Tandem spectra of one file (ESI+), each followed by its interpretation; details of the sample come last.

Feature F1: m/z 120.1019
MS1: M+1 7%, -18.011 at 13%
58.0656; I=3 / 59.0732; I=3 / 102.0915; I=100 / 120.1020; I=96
Ion formula C5H14NO2+; adduct and structure open. Class: Organonitrogen compounds. Observed at 262 s. Collision energy 30.
Structure candidates for C5H13NO2 [M+H]+, most likely first: 1-hydroxy-2-(trimethylazaniumyl)ethanolate, C[N+](C)(C)CC([O-])O, p=0.47 | not listed, p=0.53
Peaks: 120.1020 = C5H14NO2+ (precursor) | 102.0915 = C5H12NO+ (loss of H2O)

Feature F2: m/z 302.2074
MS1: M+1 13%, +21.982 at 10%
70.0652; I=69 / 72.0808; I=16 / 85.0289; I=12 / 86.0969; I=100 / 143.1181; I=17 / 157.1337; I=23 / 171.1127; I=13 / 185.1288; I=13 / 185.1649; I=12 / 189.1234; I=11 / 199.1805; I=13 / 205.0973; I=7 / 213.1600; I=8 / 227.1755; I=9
Likely formula C14H27N3O4 ([M+H]+, ion C14H28N3O4+). Observed at 272 s. Collision energy 30.
Peaks: 227.1755 = C12H23N2O2+ (loss of C2H5NO2) | 213.1600 = C11H21N2O2+ (loss of C3H7NO2) | 199.1805 = C11H23N2O+ | 189.1234 = C8H17N2O3+ | 185.1649 = C10H21N2O+ | 185.1288 = C9H17N2O2+ | 171.1127 = C8H15N2O2+ | 157.1337 = C8H17N2O+ | 143.1181 = C7H15N2O+ | 86.0969 = C5H12N+ | 85.0289 = C4H5O2+ | 72.0808 = C4H10N+ | 70.0652 = C4H8N+

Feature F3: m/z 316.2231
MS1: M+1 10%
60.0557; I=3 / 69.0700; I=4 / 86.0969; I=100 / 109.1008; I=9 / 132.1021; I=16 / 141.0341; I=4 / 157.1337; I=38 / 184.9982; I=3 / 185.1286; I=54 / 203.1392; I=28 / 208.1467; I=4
Likely formula C15H29N3O4 ([M+H]+, ion C15H30N3O4+). Observed at 263 s. Collision energy 30.
Structure candidates for C15H29N3O4 [M+H]+, most likely first: Leu-Ala-Leu, CC(C)CC(N)C(=O)NC(C)C(=O)NC(CC(C)C)C(=O)O, p=0.13 | not listed, p=0.87
Peaks: 203.1392 = C9H19N2O3+ | 185.1286 = C9H17N2O2+ | 157.1337 = C8H17N2O+ | 132.1021 = C6H14NO2+ | 109.1008 = C8H13+ | 86.0969 = C5H12N+ | 69.0700 = C5H9+

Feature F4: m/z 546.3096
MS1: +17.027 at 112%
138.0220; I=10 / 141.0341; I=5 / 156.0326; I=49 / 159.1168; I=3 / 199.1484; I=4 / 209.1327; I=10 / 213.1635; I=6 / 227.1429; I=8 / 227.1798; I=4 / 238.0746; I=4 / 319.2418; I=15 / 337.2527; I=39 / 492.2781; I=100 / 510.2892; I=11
Likely formula C27H47NO8S ([M+H]+, ion C27H48NO8S+). Observed at 261 s. Collision energy 30.
Structure candidates for C27H47NO8S [M+H]+, most likely first: CC(CCC(=O)NC(CO)CS(=O)(=O)O)C1CCC2C3C(O)CC4CC(O)CCC4(C)C3CC(O)C12C, p=0.45 | CC(CCC(=O)NCC(O)CS(=O)(=O)O)C1CCC2C3C(O)CC4CC(O)CCC4(C)C3CC(O)C12C (in silico), p=0.07 | not listed, p=0.48
Peaks: 510.2892 = C27H44NO6S+ (loss of 2 H2O) | 492.2781 = C27H42NO5S+ (loss of 3 H2O) | 337.2527 = C24H33O+ | 319.2418 = C24H31+ | 238.0746 = C8H16NO5S+ | 227.1429 = C16H19O+ | 213.1635 = C16H21+ | 209.1327 = C16H17+ | 199.1484 = C15H19+ | 156.0326 = C3H10NO4S+ | 138.0220 = C3H8NO3S+

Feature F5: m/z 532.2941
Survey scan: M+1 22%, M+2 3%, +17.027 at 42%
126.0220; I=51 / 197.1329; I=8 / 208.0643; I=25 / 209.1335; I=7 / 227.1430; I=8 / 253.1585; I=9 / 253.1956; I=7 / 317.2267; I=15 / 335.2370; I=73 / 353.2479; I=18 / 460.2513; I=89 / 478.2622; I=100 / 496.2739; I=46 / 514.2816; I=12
Ion formula C26H46NO8S+; adduct and structure open. Observed at 268 s. Collision energy 30.
Peaks: 496.2739 = C26H42NO6S+ (loss of 2 H2O) | 478.2622 = C26H40NO5S+ (loss of 3 H2O) | 460.2513 = C26H38NO4S+ (loss of H8O4) | 353.2479 = C24H33O2+ | 335.2370 = C24H31O+ | 317.2267 = C24H29+ | 253.1956 = C19H25+ | 253.1585 = C18H21O+ | 227.1430 = C16H19O+ | 209.1335 = C16H17+ | 208.0643 = C7H14NO4S+ | 197.1329 = C15H17+ | 126.0220 = C2H8NO3S+

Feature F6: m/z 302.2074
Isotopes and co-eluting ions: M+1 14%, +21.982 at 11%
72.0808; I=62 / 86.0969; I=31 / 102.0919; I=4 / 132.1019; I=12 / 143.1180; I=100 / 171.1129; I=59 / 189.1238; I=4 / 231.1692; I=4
Likely formula C14H27N3O4 ([M+H]+, ion C14H28N3O4+). Observed at 260 s. Collision energy 30.
Structure candidates for C14H27N3O4 [M+H]+, most likely first: Ala-Val-Ile, CCC(C)C(NC(=O)C(NC(=O)C(C)N)C(C)C)C(=O)O, p=0.09 | Ala-Val-Leu, CC(C)CC(NC(=O)C(NC(=O)C(C)N)C(C)C)C(=O)O, p=0.09 | not listed, p=0.82
Peaks: 189.1238 = C8H17N2O3+ | 171.1129 = C8H15N2O2+ | 143.1180 = C7H15N2O+ | 132.1019 = C6H14NO2+ | 86.0969 = C5H12N+ | 72.0808 = C4H10N+

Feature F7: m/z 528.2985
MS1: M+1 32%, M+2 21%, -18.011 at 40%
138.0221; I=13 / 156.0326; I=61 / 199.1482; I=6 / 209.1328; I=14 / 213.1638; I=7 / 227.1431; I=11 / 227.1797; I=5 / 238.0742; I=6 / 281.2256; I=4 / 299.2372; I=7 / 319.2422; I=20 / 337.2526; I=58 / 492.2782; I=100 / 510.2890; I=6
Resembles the [M+H-H2O]+ spectrum of Taurocholic acid (CC(CCC(=O)NCCS(=O)(=O)O)C1CCC2C3C(O)CC4CC(O)CCC4(C)C3CC(O)C12C, m/z 498.2884); the precursor differs by +CH2O. Ion formula C27H46NO7S+. The link is tentative. Observed at 272 s. Collision energy 30.
Peaks: 492.2782 = C27H42NO5S+ (loss of 2 H2O) | 337.2526 = C24H33O+ | 319.2422 = C24H31+ | 238.0742 = C8H16NO5S+ | 227.1797 = C17H23+ | 227.1431 = C16H19O+ | 213.1638 = C16H21+ | 209.1328 = C16H17+ | 199.1482 = C15H19+ | 156.0326 = C3H10NO4S+

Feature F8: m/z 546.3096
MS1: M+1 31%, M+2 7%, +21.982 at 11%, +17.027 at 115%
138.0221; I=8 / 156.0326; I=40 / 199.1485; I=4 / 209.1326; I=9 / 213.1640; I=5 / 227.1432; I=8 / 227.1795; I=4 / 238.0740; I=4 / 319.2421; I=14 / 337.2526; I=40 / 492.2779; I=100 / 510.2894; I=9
Likely formula C27H47NO8S ([M+H]+, ion C27H48NO8S+). Observed at 272 s. Collision energy 30.
Structure candidates for C27H47NO8S [M+H]+, most likely first: CC(CCC(=O)NC(CO)CS(=O)(=O)O)C1CCC2C3C(O)CC4CC(O)CCC4(C)C3CC(O)C12C, p=0.45 | CC(CCC(=O)NCC(O)CS(=O)(=O)O)C1CCC2C3C(O)CC4CC(O)CCC4(C)C3CC(O)C12C (in silico), p=0.07 | not listed, p=0.48
Peaks: 510.2894 = C27H44NO6S+ (loss of 2 H2O) | 492.2779 = C27H42NO5S+ (loss of 3 H2O) | 337.2526 = C24H33O+ | 319.2421 = C24H31+ | 238.0740 = C8H16NO5S+ | 227.1432 = C16H19O+ | 213.1640 = C16H21+ | 209.1326 = C16H17+ | 156.0326 = C3H10NO4S+ | 138.0221 = C3H8NO3S+

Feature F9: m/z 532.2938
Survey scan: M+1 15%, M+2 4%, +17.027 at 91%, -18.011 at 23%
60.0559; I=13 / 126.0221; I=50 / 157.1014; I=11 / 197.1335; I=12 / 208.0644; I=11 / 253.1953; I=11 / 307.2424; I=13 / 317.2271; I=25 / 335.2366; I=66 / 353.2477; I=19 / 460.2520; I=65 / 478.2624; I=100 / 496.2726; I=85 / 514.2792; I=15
Ion formula C26H46NO8S+; adduct and structure open. Observed at 263 s. Collision energy 30.
Peaks: 496.2726 = C26H42NO6S+ (loss of 2 H2O) | 478.2624 = C26H40NO5S+ (loss of 3 H2O) | 460.2520 = C26H38NO4S+ (loss of H8O4) | 353.2477 = C24H33O2+ | 335.2366 = C24H31O+ | 317.2271 = C24H29+ | 307.2424 = C23H31+ | 253.1953 = C19H25+ | 208.0644 = C7H14NO4S+ | 197.1335 = C15H17+ | 157.1014 = C12H13+ | 126.0221 = C2H8NO3S+

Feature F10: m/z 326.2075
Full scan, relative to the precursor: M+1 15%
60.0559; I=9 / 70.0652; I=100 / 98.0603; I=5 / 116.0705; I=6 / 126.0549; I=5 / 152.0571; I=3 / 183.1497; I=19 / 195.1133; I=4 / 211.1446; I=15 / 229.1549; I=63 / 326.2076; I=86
Likely formula C16H27N3O4 ([M+H]+, ion C16H28N3O4+). Observed at 266 s. Collision energy 30.
Structure candidates for C16H27N3O4 [M+H]+, most likely first: Pro-Ile-Pro, CCC(C)C(NC(=O)C1CCCN1)C(=O)N1CCCC1C(=O)O, p=0.15 | Ile-Pro-Pro, CCC(C)C(N)C(=O)N1CCCC1C(=O)N1CCCC1C(=O)O, p=0.08 | Pro-Leu-Pro, CC(C)CC(NC(=O)C1CCCN1)C(=O)N1CCCC1C(=O)O, p=0.07 | not listed, p=0.70
Peaks: 326.2076 = C16H28N3O4+ (precursor) | 229.1549 = C11H21N2O3+ (loss of C5H7NO) | 211.1446 = C11H19N2O2+ | 183.1497 = C10H19N2O+ | 126.0549 = C6H8NO2+ | 116.0705 = C5H10NO2+ | 98.0603 = C5H8NO+ | 70.0652 = C4H8N+

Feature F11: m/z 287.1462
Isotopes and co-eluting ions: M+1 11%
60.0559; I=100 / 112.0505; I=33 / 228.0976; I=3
Ion formula C10H19N6O4+; adduct and structure open. Observed at 264 s. Collision energy 30.
Peaks: 112.0505 = C4H6N3O+

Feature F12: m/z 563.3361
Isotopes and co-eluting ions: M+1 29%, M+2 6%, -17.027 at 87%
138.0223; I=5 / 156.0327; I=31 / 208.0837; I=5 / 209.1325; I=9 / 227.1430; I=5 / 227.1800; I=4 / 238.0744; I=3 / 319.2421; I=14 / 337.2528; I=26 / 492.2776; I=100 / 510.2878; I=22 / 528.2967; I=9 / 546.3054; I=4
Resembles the [M+NH4]+ spectrum of Cys-CA (CC(CCC(=O)NC(CS)C(=O)O)C1CCC2C3C(O)CC4CC(O)CCC4(C)C3CC(O)C12C, m/z 529.3306); the precursor differs by +H2O2. So [M+NH4]+ of C27H47NO8S. The link is tentative. Observed at 272 s. Collision energy 30.
Peaks: 510.2878 = C27H44NO6S+ (loss of 2 H2O + NH3) | 492.2776 = C27H42NO5S+ (loss of H9NO3) | 238.0744 = C8H16NO5S+ | 227.1430 = C16H19O+ | 156.0327 = C3H10NO4S+

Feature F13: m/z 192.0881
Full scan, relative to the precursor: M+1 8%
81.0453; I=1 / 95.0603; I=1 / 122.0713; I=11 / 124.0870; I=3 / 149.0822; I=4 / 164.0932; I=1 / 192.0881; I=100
Likely formula C8H9N5O ([M+H]+, ion C8H10N5O+). Observed at 265 s. Collision energy 30.
Structure candidates for C8H9N5O [M+H]+, most likely first: 2-amino-6,7-dimethyl-4-hydroxypteridine, Cc1nc2nc(N)[nH]c(=O)c2nc1C, p=0.18 | 4-imino-6,7-dimethyl-4aH-pteridin-2-one, CC1=NC2=NC(=O)NC(=N)C2N=C1C, p=0.06 | not listed, p=0.76
Peaks: 192.0881 = C8H10N5O+ (precursor) | 164.0932 = C7H10N5+ (loss of CO) | 149.0822 = C7H9N4+ (loss of HNCO) | 124.0870 = C6H10N3+ (loss of C2N2O) | 122.0713 = C6H8N3+ (loss of C2H2N2O) | 95.0603 = C5H7N2+ (loss of C3H3N3O) | 81.0453 = C4H5N2+

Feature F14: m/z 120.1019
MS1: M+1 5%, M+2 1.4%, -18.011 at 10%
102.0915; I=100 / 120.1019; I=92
Ion formula C5H14NO2+; adduct and structure open. Class: Organonitrogen compounds. Observed at 267 s. Collision energy 30.
Structure candidates for C5H13NO2 [M+H]+, most likely first: 1-hydroxy-2-(trimethylazaniumyl)ethanolate, C[N+](C)(C)CC([O-])O, p=0.47 | not listed, p=0.53
Peaks: 120.1019 = C5H14NO2+ (precursor) | 102.0915 = C5H12NO+ (loss of H2O)

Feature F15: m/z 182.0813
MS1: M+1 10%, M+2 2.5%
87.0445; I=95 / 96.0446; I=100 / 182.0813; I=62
Likely formula C9H11NO3 ([M+H]+, ion C9H12NO3+). Observed at 271 s. Collision energy 30.
Peaks: 182.0813 = C9H12NO3+ (precursor) | 96.0446 = C5H6NO+ (loss of C4H6O2) | 87.0445 = C4H7O2+ (loss of C5H5NO)

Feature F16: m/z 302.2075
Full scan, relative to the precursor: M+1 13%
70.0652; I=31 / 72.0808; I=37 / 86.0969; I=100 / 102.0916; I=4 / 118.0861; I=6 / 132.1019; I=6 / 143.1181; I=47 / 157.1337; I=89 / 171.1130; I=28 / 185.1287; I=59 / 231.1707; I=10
Likely formula C14H27N3O4 ([M+H]+, ion C14H28N3O4+). Observed at 265 s. Collision energy 30.
Peaks: 231.1707 = C11H23N2O3+ (loss of C3H5NO) | 185.1287 = C9H17N2O2+ | 171.1130 = C8H15N2O2+ | 157.1337 = C8H17N2O+ | 143.1181 = C7H15N2O+ | 132.1019 = C6H14NO2+ | 118.0861 = C5H12NO2+ | 102.0916 = C5H12NO+ | 86.0969 = C5H12N+ | 72.0808 = C4H10N+ | 70.0652 = C4H8N+

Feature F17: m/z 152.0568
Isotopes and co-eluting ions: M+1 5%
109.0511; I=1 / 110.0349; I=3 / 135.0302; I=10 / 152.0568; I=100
Ion formula C5H6N5O+; adduct and structure open. Observed at 268 s. Collision energy 30.
Peaks: 152.0568 = C5H6N5O+ (precursor) | 135.0302 = C5H3N4O+ (loss of NH3) | 110.0349 = C4H4N3O+ (loss of CH2N2) | 109.0511 = C4H5N4+ (loss of HNCO)

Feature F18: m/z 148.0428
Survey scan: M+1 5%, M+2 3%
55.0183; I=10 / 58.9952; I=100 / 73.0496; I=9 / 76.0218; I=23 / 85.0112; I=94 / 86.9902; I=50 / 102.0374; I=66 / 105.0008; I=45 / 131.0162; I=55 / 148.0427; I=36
Ion formula C5H10NO2S+; adduct and structure open. Class: Carboxylic acids and derivatives. Observed at 268 s. Collision energy 30.
Peaks: 148.0427 = C5H10NO2S+ (precursor) | 131.0162 = C5H7O2S+ (loss of NH3) | 105.0008 = C3H5O2S+ (loss of C2H5N) | 102.0374 = C4H8NS+ (loss of CH2O2) | 86.9902 = C3H3OS+ (loss of C2H7NO) | 85.0112 = C4H5S+ (loss of CH5NO2) | 76.0218 = C2H6NS+ (loss of C3H4O2) | 58.9952 = C2H3S+ (loss of C3H7NO2) | 55.0183 = C3H3O+ (loss of C2H7NOS)

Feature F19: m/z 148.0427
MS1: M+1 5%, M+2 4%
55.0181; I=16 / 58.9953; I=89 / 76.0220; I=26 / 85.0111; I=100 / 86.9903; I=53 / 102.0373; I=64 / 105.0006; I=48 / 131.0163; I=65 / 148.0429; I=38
Ion formula C5H10NO2S+; adduct and structure open. Class: Carboxylic acids and derivatives. Observed at 262 s. Collision energy 30.
Peaks: 148.0429 = C5H10NO2S+ (precursor) | 131.0163 = C5H7O2S+ (loss of NH3) | 105.0006 = C3H5O2S+ (loss of C2H5N) | 102.0373 = C4H8NS+ (loss of CH2O2) | 86.9903 = C3H3OS+ (loss of C2H7NO) | 85.0111 = C4H5S+ (loss of CH5NO2) | 76.0220 = C2H6NS+ (loss of C3H4O2) | 58.9953 = C2H3S+ (loss of C3H7NO2) | 55.0181 = C3H3O+ (loss of C2H7NOS)

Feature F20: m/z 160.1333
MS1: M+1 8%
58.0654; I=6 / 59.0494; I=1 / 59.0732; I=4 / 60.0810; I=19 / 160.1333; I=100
Ion formula C8H18NO2+; adduct and structure open. Observed at 267 s. Collision energy 30.
Peaks: 160.1333 = C8H18NO2+ (precursor) | 60.0810 = C3H10N+ | 59.0494 = C3H7O+ | 58.0654 = C3H8N+

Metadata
Mass spectrometer: Thermo Q Exactive HF hybrid Orbitrap
Preparation in this study: Intestinal content lysed in acetonitrile/methanol/ammonium bicarbonate, protein precipitated with methanol, MTBE liquid-liquid extraction, hydrophilic phase analysed by HILIC ( XBridge BEH Amide) on Q Exactive HF, positive mode.
Run details: run type: pooled QC; material: Feces; chromatography: HILIC; XBridge BEH Amide (100 x 2.1mm,2.5um)
Title: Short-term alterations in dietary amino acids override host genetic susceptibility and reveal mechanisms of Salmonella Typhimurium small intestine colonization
